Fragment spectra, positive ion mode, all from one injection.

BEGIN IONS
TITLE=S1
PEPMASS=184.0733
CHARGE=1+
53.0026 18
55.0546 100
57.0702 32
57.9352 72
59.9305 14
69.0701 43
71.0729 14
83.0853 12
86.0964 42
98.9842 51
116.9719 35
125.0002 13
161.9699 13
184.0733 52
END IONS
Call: The ion is C5H15NO4P+. May be an in-source fragment. (p = 0.98). Eluted at 15.1 min.
Annotated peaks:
- m/z 184.0733 C5H15NO4P+ (precursor)
- m/z 125.0002 C2H6O4P+
- m/z 98.9842 H4O4P+
- m/z 86.0964 C5H12N+
- m/z 69.0701 C5H9+
- m/z 57.0702 C4H9+
- m/z 55.0546 C4H7+
- m/z 53.0026 C3HO+

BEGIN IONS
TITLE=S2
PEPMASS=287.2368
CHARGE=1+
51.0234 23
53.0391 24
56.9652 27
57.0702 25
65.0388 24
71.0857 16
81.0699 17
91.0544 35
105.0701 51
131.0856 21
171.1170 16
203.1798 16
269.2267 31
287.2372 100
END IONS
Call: The ion is C20H31O+. (p = 1.00). Eluted at 15.0 min.
Annotated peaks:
- m/z 287.2372 C20H31O+ (precursor)
- m/z 269.2267 C20H29+
- m/z 203.1798 C15H23+
- m/z 171.1170 C13H15+
- m/z 131.0856 C10H11+
- m/z 105.0701 C8H9+
- m/z 91.0544 C7H7+
- m/z 81.0699 C6H9+
- m/z 71.0857 C5H11+
- m/z 65.0388 C5H5+
- m/z 57.0702 C4H9+
- m/z 53.0391 C4H5+
- m/z 51.0234 C4H3+

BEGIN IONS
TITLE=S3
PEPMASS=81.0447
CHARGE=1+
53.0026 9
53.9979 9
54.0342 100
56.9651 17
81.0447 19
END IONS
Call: The ion is C4H5N2+. May be an in-source fragment. (p = 0.98). Eluted at 15.2 min.
Annotated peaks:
- m/z 81.0447 C4H5N2+ (precursor)
- m/z 54.0342 C3H4N+

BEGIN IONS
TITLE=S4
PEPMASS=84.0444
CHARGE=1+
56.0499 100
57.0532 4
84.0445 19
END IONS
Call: The ion is C4H6NO+. (p = 1.00). Eluted at 15.2 min.
Annotated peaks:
- m/z 84.0445 C4H6NO+ (precursor)
- m/z 56.0499 C3H6N+

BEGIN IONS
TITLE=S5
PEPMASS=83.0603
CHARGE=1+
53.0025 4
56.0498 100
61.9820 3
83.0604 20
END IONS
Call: Likely formula C4H6N2 ([M+H]+, ion C4H7N2+). (p = 0.99). Eluted at 15.3 min.
Ranked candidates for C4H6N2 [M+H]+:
- 0.47 Fomepizole, Cc1cn[nH]c1
- 0.10 1-Methylimidazole, Cn1ccnc1
- 0.05 4-methylimidazole, Cc1cnc[nH]1
- 0.38 something else
Annotated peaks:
- m/z 83.0604 C4H7N2+ (precursor)
- m/z 56.0498 C3H6N+

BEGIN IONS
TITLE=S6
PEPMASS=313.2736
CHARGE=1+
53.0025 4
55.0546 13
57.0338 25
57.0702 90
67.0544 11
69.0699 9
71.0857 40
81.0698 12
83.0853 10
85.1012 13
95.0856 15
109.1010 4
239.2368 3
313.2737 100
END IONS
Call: The ion is C19H37O3+. (p = 1.00). Eluted at 15.4 min.
Annotated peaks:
- m/z 313.2737 C19H37O3+ (precursor)
- m/z 109.1010 C8H13+
- m/z 95.0856 C7H11+
- m/z 85.1012 C6H13+
- m/z 83.0853 C6H11+
- m/z 81.0698 C6H9+
- m/z 71.0857 C5H11+
- m/z 69.0699 C5H9+
- m/z 67.0544 C5H7+
- m/z 57.0702 C4H9+
- m/z 57.0338 C3H5O+
- m/z 55.0546 C4H7+
- m/z 53.0025 C3HO+

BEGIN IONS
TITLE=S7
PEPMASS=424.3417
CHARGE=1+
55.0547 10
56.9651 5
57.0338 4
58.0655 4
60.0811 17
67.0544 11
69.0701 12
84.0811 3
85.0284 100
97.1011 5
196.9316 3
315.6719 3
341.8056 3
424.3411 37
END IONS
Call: The ion is C25H46NO4+. Class: Fatty Acyls. (p = 1.00). Eluted at 15.0 min.
Annotated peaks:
- m/z 424.3411 C25H46NO4+ (precursor)
- m/z 97.1011 C7H13+
- m/z 85.0284 C4H5O2+
- m/z 69.0701 C5H9+
- m/z 67.0544 C5H7+
- m/z 60.0811 C3H10N+
- m/z 58.0655 C3H8N+
- m/z 57.0338 C3H5O+
- m/z 55.0547 C4H7+

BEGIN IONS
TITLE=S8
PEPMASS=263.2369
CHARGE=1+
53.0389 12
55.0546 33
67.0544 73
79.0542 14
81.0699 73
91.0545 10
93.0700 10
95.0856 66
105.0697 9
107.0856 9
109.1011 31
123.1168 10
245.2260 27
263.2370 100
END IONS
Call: The ion is C18H31O+. (p = 1.00). Eluted at 15.3 min.
Annotated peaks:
- m/z 263.2370 C18H31O+ (precursor)
- m/z 245.2260 C18H29+
- m/z 123.1168 C9H15+
- m/z 109.1011 C8H13+
- m/z 107.0856 C8H11+
- m/z 105.0697 C8H9+
- m/z 95.0856 C7H11+
- m/z 93.0700 C7H9+
- m/z 91.0545 C7H7+
- m/z 81.0699 C6H9+
- m/z 79.0542 C6H7+
- m/z 67.0544 C5H7+
- m/z 55.0546 C4H7+
- m/z 53.0389 C4H5+

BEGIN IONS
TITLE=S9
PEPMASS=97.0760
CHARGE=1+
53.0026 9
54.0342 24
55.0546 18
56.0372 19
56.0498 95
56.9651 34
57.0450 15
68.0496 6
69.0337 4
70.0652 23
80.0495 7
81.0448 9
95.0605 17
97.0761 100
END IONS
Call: The ion is C5H9N2+. (p = 1.00). Eluted at 15.1 min.
Annotated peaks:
- m/z 97.0761 C5H9N2+ (precursor)
- m/z 81.0448 C4H5N2+
- m/z 80.0495 C5H6N+
- m/z 70.0652 C4H8N+
- m/z 68.0496 C4H6N+
- m/z 57.0450 C2H5N2+
- m/z 56.0498 C3H6N+
- m/z 55.0546 C4H7+
- m/z 54.0342 C3H4N+

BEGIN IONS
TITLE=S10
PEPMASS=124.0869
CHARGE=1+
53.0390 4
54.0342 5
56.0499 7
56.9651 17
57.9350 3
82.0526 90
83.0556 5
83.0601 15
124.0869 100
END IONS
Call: The ion is C6H10N3+. (p = 0.99). Eluted at 14.9 min.
Annotated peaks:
- m/z 124.0869 C6H10N3+ (precursor)
- m/z 83.0601 C4H7N2+
- m/z 56.0499 C3H6N+
- m/z 54.0342 C3H4N+
- m/z 53.0390 C4H5+

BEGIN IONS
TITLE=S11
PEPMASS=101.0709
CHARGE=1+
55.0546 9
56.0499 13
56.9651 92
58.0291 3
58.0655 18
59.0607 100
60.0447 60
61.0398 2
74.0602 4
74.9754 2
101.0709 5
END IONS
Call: The ion is C4H9N2O+. (p = 0.95). Eluted at 15.3 min.
Annotated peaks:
- m/z 101.0709 C4H9N2O+ (precursor)
- m/z 60.0447 C2H6NO+
- m/z 59.0607 C2H7N2+
- m/z 58.0655 C3H8N+
- m/z 56.0499 C3H6N+

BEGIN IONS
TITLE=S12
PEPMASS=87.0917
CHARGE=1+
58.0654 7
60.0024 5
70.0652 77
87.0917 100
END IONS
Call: Likely formula C4H10N2 ([M+H]+, ion C4H11N2+). (p = 0.94). Eluted at 15.0 min.
Ranked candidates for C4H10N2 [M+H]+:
- 0.39 Piperazine, C1CNCCN1
- 0.07 (1-methylaziridin-2-yl)methanamine, CN1CC1CN
- 0.07 4-methylazetidin-2-amine, CC1CC(N)N1
- 0.47 something else
Annotated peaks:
- m/z 87.0917 C4H11N2+ (precursor)
- m/z 70.0652 C4H8N+
- m/z 58.0654 C3H8N+

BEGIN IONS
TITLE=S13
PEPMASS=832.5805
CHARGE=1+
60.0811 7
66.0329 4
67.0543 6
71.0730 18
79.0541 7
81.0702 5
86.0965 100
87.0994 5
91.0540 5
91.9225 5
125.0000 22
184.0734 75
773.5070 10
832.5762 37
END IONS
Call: [M+H]+ of PC 40:7, C48H82NO8P. (p = 0.91). Eluted at 15.3 min.
Annotated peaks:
- m/z 832.5762 C48H83NO8P+ (precursor)
- m/z 184.0734 C5H15NO4P+
- m/z 125.0000 C2H6O4P+
- m/z 91.0540 C7H7+
- m/z 86.0965 C5H12N+
- m/z 81.0702 C6H9+
- m/z 79.0541 C6H7+
- m/z 67.0543 C5H7+
- m/z 60.0811 C3H10N+

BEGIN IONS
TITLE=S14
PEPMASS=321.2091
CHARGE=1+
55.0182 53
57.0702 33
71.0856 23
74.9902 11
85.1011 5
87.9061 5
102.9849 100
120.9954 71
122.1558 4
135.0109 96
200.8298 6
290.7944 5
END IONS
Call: Likely formula C16H32O4S ([M+H]+, ion C16H33O4S+). (p = 0.99). Eluted at 15.2 min.
Ranked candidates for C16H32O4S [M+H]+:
- 0.14 CCCCCCCCCCCCS(=O)(=O)CCC(=O)OC (in silico)
- 0.86 something else
Annotated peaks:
- m/z 135.0109 C4H7O3S+
- m/z 120.9954 C3H5O3S+
- m/z 102.9849 C3H3O2S+
- m/z 85.1011 C6H13+
- m/z 74.9902 C2H3OS+
- m/z 71.0856 C5H11+
- m/z 57.0702 C4H9+
- m/z 55.0182 C3H3O+

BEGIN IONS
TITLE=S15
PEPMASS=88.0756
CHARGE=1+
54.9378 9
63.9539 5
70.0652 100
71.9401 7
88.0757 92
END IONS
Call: Likely formula C4H9NO ([M+H]+, ion C4H10NO+). (p = 0.96). Eluted at 15.3 min.
Ranked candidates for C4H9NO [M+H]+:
- 0.25 Morpholine, C1COCCN1
- 0.08 2-(1-Aziridinyl)ethanol, OCCN1CC1
- 0.03 3-aminobutan-2-one, CC(=O)C(C)N
- 0.64 something else
Annotated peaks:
- m/z 88.0757 C4H10NO+ (precursor)
- m/z 70.0652 C4H8N+

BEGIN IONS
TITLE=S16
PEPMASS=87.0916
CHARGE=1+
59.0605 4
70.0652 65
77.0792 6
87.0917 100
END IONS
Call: The ion is C4H11N2+. (p = 1.00). Eluted at 15.4 min.
Ranked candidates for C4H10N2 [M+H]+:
- 0.06 3-iminobutan-2-amine, CC(=N)C(C)N
- 0.04 2-methylcyclopropane-1,1-diamine, CC1CC1(N)N
- 0.90 something else
Annotated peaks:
- m/z 87.0917 C4H11N2+ (precursor)
- m/z 70.0652 C4H8N+
- m/z 59.0605 C2H7N2+

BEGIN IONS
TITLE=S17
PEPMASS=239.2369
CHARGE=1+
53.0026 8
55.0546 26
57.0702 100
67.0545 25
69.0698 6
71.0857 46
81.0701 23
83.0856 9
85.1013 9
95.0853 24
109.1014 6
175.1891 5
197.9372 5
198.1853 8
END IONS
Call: The ion is C16H31O+. (p = 1.00). Eluted at 15.4 min.
Annotated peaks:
- m/z 109.1014 C8H13+
- m/z 95.0853 C7H11+
- m/z 85.1013 C6H13+
- m/z 83.0856 C6H11+
- m/z 81.0701 C6H9+
- m/z 71.0857 C5H11+
- m/z 69.0698 C5H9+
- m/z 67.0545 C5H7+
- m/z 57.0702 C4H9+
- m/z 55.0546 C4H7+

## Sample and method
Sample origin: Homo sapiens
Mass spectrometer: Q Exactive
Study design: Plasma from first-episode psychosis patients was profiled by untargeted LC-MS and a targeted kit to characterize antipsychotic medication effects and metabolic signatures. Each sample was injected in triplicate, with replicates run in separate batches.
Clinical group: first episode psychosis
Material: plasma
Dataset: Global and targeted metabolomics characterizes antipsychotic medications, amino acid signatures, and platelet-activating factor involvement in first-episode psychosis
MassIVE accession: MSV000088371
